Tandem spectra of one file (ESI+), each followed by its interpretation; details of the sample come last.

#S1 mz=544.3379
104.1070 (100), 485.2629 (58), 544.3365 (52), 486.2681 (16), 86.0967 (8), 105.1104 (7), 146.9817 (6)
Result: LPC 18:1, C26H52NO7P, [M+Na]+ (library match). Double-bond position and branching are not determined. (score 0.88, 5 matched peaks). RT 568 s.
Assigned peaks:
  86.0967 C5H12N+
  104.1070 C5H14NO+
  146.9817 C2H5NaO4P+
  485.2629 C23H43NaO7P+
  544.3365 C26H52NNaO7P+ precursor

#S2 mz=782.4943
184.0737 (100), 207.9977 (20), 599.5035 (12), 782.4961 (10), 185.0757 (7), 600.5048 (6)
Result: Ion formula C40H74NNaO10P+; adduct and structure open. Class: Glycerophospholipids. Another ion of the same compound would help confirm this. RT 655 s.
Assigned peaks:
  207.9977 C3H8NNaO6P+
  599.5035 C39H67O4+
  782.4961 C40H74NNaO10P+ precursor

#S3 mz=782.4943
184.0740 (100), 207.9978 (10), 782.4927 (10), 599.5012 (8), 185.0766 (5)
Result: Ion formula C40H74NNaO10P+; adduct and structure open. Class: Glycerophospholipids. Another ion of the same compound would help confirm this. RT 591 s.
Assigned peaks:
  207.9978 C3H8NNaO6P+
  599.5012 C37H68NaO4+
  782.4927 C40H74NNaO10P+ precursor

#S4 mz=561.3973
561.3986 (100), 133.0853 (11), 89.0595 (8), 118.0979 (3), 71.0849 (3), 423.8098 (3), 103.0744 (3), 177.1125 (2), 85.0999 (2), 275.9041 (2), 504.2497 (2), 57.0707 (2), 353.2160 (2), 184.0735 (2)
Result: C28H58NaO9+; most likely C28H58O9 as [M+Na]+. No structure assigned. RT 631 s.
Candidates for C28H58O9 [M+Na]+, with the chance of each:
  Octaethylene glycol monododecyl ether, CCCCCCCCCCCCOCCOCCOCCOCCOCCOCCOCCOCCO (49%)
  something else (51%)
Assigned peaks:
  57.0707 C4H9+
  71.0849 C5H11+
  89.0595 C4H9O2+
  103.0744 C5H11O2+
  133.0853 C6H13O3+
  177.1125 C8H17O4+
  184.0735 C9H12O4+•
  561.3986 C28H58NaO9+ precursor

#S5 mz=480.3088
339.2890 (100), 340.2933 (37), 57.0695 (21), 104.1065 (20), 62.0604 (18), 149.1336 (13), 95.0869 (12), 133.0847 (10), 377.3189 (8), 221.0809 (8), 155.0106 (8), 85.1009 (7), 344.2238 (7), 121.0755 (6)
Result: Ion formula C23H47NO7P+; adduct and structure open. RT 570 s.
Assigned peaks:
  57.0695 C4H9+
  62.0604 C2H8NO+
  85.1009 C6H13+
  104.1065 C5H14NO+
  155.0106 C3H8O5P+
  221.0809 C12H13O4+
  339.2890 C21H39O3+
  377.3189 C21H46O3P+

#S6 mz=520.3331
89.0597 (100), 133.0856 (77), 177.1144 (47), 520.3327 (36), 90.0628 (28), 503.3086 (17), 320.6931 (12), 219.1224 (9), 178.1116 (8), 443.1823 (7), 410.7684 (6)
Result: Ion formula C22H50NO12+; adduct and structure open. RT 153 s.
Assigned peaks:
  89.0597 C4H9O2+
  133.0856 C6H13O3+
  177.1144 C11H15NO+•
  219.1224 C10H19O5+
  520.3327 C22H50NO12+ precursor

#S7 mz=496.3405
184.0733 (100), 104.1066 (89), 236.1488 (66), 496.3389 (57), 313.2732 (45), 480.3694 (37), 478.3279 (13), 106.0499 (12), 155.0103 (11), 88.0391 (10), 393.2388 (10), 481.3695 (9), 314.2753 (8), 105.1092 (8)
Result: lysophosphatidylcholine; LPC 16:0; C24H50NO7P; [M+H]+. RT 552 s.
Assigned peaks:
  88.0391 C3H6NO2+
  104.1066 C5H14NO+
  106.0499 C3H8NO3+
  155.0103 C3H8O5P+
  184.0733 C5H15NO4P+
  313.2732 C19H37O3+
  496.3389 C24H51NO7P+ precursor

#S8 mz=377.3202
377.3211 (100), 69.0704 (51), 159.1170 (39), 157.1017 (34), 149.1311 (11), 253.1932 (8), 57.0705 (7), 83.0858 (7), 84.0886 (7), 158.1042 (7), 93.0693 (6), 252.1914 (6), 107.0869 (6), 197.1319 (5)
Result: Ion formula C28H41+; adduct and structure open. RT 620 s.
Candidates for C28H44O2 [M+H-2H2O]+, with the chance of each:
  CC1=C(C=CC2=CCCC3(C)C2CCC3C(C)C=CC(C)C(C)C)CC(O)CC1O (6%)
  CC(C)C(C)C=CC(C)C1CCC2C3=C(CCC21C)C1(C)CCC(O)CC1(O)C=C3 (in silico) (5%)
  something else (89%)
Assigned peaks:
  57.0705 C4H9+
  69.0704 C5H9+
  83.0858 C6H11+
  93.0693 C7H9+
  157.1017 C12H13+
  159.1170 C12H15+
  197.1319 C15H17+
  377.3211 C28H41+ precursor

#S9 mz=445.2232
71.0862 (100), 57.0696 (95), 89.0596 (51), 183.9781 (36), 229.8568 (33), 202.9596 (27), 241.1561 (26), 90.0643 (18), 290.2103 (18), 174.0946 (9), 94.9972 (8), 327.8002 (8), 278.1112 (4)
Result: Ion formula C20H38NaO7S+; adduct and structure open. Another ion of the same compound would help confirm this. RT 627 s.
Assigned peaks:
  57.0696 C4H9+
  71.0862 C5H11+
  89.0596 C4H9O2+
  94.9972 CH3O5+

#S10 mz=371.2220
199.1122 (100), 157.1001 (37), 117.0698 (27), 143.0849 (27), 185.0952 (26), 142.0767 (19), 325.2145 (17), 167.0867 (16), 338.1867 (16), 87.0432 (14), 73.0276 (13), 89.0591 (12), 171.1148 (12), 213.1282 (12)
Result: Ion formula C23H31O4+; adduct and structure open. RT 474 s.
Assigned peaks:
  73.0276 C3H5O2+
  87.0432 C4H7O2+
  117.0698 C9H9+
  143.0849 C11H11+
  199.1122 C14H15O+
  213.1282 C15H17O+

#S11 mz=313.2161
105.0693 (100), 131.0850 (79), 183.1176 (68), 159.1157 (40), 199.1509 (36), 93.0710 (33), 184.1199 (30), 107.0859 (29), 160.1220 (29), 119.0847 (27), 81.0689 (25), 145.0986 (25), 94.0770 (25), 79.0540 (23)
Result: Ion formula C21H29O2+; adduct and structure open. RT 446 s.
Candidates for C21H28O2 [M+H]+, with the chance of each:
  Tibolone, C#CC1(O)CCC2C3C(C)CC4=C(CCC(=O)C4)C3CCC21C (7%)
  C#CC(O)C12CCCC=C1CCC1C3CCC(=O)C3(C)CCC12 (5%)
  dydrogesterone, CC(=O)C1CCC2C3C=CC4=CC(=O)CCC4(C)C3CCC12C (3%)
  something else (85%)
Assigned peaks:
  79.0540 C6H7+
  105.0693 C8H9+
  107.0859 C8H11+
  119.0847 C9H11+
  131.0850 C10H11+
  183.1176 C14H15+

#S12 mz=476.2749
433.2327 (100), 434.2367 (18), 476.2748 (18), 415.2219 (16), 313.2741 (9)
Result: Tentative: LPE 16:0 (C21H44NO7P, [M+Na]+). The spectrum gives chain length, not branching or attachment site. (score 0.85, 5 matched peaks). RT 544 s.
Assigned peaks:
  313.2741 C19H37O3+
  415.2219 C19H37NaO6P+
  433.2327 C19H39NaO7P+
  476.2748 C21H44NNaO7P+ precursor

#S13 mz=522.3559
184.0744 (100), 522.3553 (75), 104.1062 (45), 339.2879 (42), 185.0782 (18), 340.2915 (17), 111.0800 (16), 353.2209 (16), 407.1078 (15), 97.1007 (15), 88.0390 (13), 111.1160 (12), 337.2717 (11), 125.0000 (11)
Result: [M+H]+ of LPC 18:1, C26H52NO7P (rule-based lipid annotation). Double-bond position and branching are not determined. RT 583 s.
Assigned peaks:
  88.0390 C3H6NO2+
  97.1007 C7H13+
  104.1062 C5H14NO+
  111.0800 C7H11O+
  111.1160 C8H15+
  125.0000 C2H6O4P+
  184.0744 C5H15NO4P+
  522.3553 C26H53NO7P+ precursor

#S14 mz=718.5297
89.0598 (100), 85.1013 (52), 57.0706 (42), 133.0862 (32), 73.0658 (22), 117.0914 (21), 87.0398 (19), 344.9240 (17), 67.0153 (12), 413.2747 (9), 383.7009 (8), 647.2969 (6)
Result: C35H76NO13+; most likely C35H72O13 as [M+NH4]+. No structure assigned. RT 583 s.
Candidates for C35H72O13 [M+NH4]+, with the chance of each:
  CCCCCCCCCCCOCCOCCOCCOCCOCCOCCOCCOCCOCCOCCOCCOCCO (48%)
  something else (52%)
Assigned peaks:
  57.0706 C4H9+
  73.0658 C4H9O+
  85.1013 C6H13+
  89.0598 C4H9O2+
  117.0914 C6H13O2+
  133.0862 C6H13O3+
  413.2747 C19H41O9+

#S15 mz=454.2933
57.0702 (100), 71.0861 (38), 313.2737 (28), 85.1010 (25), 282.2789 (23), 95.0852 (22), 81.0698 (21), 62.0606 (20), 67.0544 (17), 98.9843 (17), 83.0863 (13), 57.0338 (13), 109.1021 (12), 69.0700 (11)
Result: C21H45NO7P+; most likely C21H44NO7P as [M+H]+. No structure assigned. RT 543 s.
Assigned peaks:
  57.0338 C3H5O+
  57.0702 C4H9+
  62.0606 C2H8NO+
  67.0544 C5H7+
  69.0700 C5H9+
  71.0861 C5H11+
  81.0698 C6H9+
  83.0863 C6H11+
  85.1010 C6H13+
  95.0852 C7H11+
  98.9843 H4O4P+
  109.1021 C8H13+
  282.2789 C18H36NO+
  313.2737 C19H37O3+

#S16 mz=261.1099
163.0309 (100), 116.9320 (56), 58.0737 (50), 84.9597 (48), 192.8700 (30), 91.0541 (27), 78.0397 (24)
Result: Unassigned. RT 275 s.

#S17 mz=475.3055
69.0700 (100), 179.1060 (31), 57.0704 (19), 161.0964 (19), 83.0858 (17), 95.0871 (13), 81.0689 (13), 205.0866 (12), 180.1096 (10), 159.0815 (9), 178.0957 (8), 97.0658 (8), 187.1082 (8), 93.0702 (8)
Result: Ion formula C28H43O6+; adduct and structure open. RT 652 s.
Assigned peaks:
  57.0704 C4H9+
  69.0700 C5H9+
  81.0689 C6H9+
  83.0858 C6H11+
  93.0702 C7H9+
  97.0658 C6H9O+
  159.0815 C11H11O+
  161.0964 C11H13O+
  179.1060 C11H15O2+
  205.0866 C12H13O3+

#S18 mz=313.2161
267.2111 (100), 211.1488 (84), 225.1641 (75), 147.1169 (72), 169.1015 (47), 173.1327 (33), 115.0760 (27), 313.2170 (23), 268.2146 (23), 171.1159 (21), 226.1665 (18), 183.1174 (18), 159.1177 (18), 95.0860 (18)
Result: Ion formula C21H29O2+; adduct and structure open. Class: Prenol lipids. RT 482 s.
Assigned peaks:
  95.0860 C7H11+
  115.0760 C6H11O2+
  147.1169 C11H15+
  159.1177 C12H15+
  169.1015 C13H13+
  171.1159 C13H15+
  173.1327 C13H17+
  183.1174 C14H15+
  211.1488 C16H19+
  225.1641 C17H21+
  267.2111 C20H27+
  313.2170 C21H29O2+ precursor

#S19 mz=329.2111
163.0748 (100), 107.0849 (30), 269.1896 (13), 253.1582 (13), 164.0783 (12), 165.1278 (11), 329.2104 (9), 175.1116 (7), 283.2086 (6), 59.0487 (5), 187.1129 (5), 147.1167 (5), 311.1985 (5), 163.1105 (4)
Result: Ion formula C21H29O3+; adduct and structure open. RT 494 s.
Assigned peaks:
  59.0487 C3H7O+
  107.0849 C8H11+
  147.1167 C11H15+
  163.0748 C10H11O2+
  165.1278 C11H17O+
  175.1116 C12H15O+
  253.1582 C18H21O+
  269.1896 C19H25O+
  329.2104 C21H29O3+ precursor

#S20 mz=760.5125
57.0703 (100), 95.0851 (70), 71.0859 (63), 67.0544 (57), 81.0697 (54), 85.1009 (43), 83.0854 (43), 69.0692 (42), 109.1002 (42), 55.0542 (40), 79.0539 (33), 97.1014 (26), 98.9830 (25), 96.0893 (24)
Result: Ion formula C40H75NO10P+; adduct and structure open. RT 585 s.
Assigned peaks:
  55.0542 C4H7+
  57.0703 C4H9+
  67.0544 C5H7+
  69.0692 C5H9+
  71.0859 C5H11+
  79.0539 C6H7+
  81.0697 C6H9+
  83.0854 C6H11+
  85.1009 C6H13+
  95.0851 C7H11+
  97.1014 C7H13+

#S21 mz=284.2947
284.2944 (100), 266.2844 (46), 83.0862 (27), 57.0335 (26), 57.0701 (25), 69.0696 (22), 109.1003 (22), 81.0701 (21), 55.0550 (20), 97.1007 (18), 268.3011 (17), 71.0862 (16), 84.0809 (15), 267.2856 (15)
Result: C18H38NO+; most likely C18H37NO as [M+H]+. No structure assigned. RT 549 s.
Assigned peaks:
  55.0550 C4H7+
  57.0335 C3H5O+
  57.0701 C4H9+
  69.0696 C5H9+
  71.0862 C5H11+
  81.0701 C6H9+
  83.0862 C6H11+
  84.0809 C5H10N+
  97.1007 C7H13+
  109.1003 C8H13+
  266.2844 C18H36N+
  284.2944 C18H38NO+ precursor

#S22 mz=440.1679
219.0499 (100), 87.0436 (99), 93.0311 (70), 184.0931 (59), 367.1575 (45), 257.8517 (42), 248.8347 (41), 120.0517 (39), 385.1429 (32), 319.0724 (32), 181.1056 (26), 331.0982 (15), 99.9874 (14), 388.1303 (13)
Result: Not annotated. RT 322 s.

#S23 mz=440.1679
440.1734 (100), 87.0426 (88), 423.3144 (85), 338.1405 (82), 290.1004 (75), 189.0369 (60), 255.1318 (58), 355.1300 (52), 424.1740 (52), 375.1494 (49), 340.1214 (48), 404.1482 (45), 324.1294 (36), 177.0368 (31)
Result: Unassigned. RT 321 s.

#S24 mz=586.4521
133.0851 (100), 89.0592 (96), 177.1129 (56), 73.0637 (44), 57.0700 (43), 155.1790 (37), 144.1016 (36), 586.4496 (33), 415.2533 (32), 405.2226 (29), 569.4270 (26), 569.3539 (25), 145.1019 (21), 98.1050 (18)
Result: Ion formula C29H64NO10+; adduct and structure open. Class: Organooxygen compounds. RT 579 s.
Assigned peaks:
  57.0700 C4H9+
  89.0592 C4H9O2+
  133.0851 C6H13O3+
  145.1019 C11H13+
  155.1790 C11H23+
  177.1129 C8H17O4+
  415.2533 C18H39O10+
  569.4270 C29H61O10+
  586.4496 C29H64NO10+ precursor

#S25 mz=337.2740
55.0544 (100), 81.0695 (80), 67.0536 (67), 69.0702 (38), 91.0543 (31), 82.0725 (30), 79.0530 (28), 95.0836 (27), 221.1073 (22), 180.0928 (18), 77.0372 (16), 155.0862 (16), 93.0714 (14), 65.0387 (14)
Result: Ion formula C21H37O3+; adduct and structure open. Possibly formed in the source. RT 521 s.
Assigned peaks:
  55.0544 C4H7+
  65.0387 C5H5+
  67.0536 C5H7+
  69.0702 C5H9+
  81.0695 C6H9+
  91.0543 C7H7+
  155.0862 C12H11+

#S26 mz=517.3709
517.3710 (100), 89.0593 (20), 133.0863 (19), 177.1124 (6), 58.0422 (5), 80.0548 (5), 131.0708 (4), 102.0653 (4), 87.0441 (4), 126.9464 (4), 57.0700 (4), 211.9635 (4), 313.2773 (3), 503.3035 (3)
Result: C26H54NaO8+; most likely C26H54O8 as [M+Na]+. No structure assigned. Another ion of the same compound would help confirm this. RT 630 s.
Assigned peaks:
  57.0700 C4H9+
  87.0441 C4H7O2+
  89.0593 C4H9O2+
  131.0708 C6H11O3+
  133.0863 C6H13O3+
  177.1124 C8H17O4+
  517.3710 C26H54NaO8+ precursor

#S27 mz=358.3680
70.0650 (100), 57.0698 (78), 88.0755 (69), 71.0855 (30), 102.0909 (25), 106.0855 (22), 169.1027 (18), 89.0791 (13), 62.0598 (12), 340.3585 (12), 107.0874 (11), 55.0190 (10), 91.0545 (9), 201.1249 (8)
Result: Ion formula C22H48NO2+; adduct and structure open. RT 606 s.
Assigned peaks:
  57.0698 C4H9+
  71.0855 C5H11+
  340.3585 C22H46NO+

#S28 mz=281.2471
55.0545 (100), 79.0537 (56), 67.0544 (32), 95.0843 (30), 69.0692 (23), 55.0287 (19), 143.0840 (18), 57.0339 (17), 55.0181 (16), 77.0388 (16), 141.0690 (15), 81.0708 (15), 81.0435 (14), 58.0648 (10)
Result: Ion formula C18H33O2+; adduct and structure open. RT 593 s.
Assigned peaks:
  55.0181 C3H3O+
  55.0545 C4H7+
  57.0339 C3H5O+
  67.0544 C5H7+
  69.0692 C5H9+
  77.0388 C6H5+
  79.0537 C6H7+
  81.0708 C6H9+

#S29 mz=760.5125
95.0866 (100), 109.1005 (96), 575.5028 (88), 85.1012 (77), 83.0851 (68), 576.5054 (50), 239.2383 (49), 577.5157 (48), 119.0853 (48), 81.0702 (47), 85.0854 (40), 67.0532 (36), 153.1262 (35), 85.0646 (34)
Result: phosphatidylserine; PS 34:2; C40H74NO10P; [M+H]+. RT 440 s.
Assigned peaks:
  81.0702 C6H9+
  83.0851 C6H11+
  85.0646 C5H9O+
  85.1012 C6H13+
  109.1005 C8H13+
  119.0853 C9H11+
  575.5028 C37H67O4+

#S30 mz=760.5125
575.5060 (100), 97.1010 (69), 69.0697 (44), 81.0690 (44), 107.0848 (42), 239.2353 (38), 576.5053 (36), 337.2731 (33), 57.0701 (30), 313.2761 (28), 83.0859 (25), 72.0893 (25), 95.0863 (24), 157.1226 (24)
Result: Level 3: PS 34:2 | C40H74NO10P | [M+H]+. RT 382 s.
Assigned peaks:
  57.0701 C4H9+
  69.0697 C5H9+
  81.0690 C6H9+
  83.0859 C6H11+
  95.0863 C7H11+
  97.1010 C7H13+
  107.0848 C8H11+
  157.1226 C9H17O2+
  313.2761 C22H35N+•
  337.2731 C21H37O3+

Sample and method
Source: Tolypocladium inflatum
Acquired on: 6545 Q-TOF LC/MS
Preparation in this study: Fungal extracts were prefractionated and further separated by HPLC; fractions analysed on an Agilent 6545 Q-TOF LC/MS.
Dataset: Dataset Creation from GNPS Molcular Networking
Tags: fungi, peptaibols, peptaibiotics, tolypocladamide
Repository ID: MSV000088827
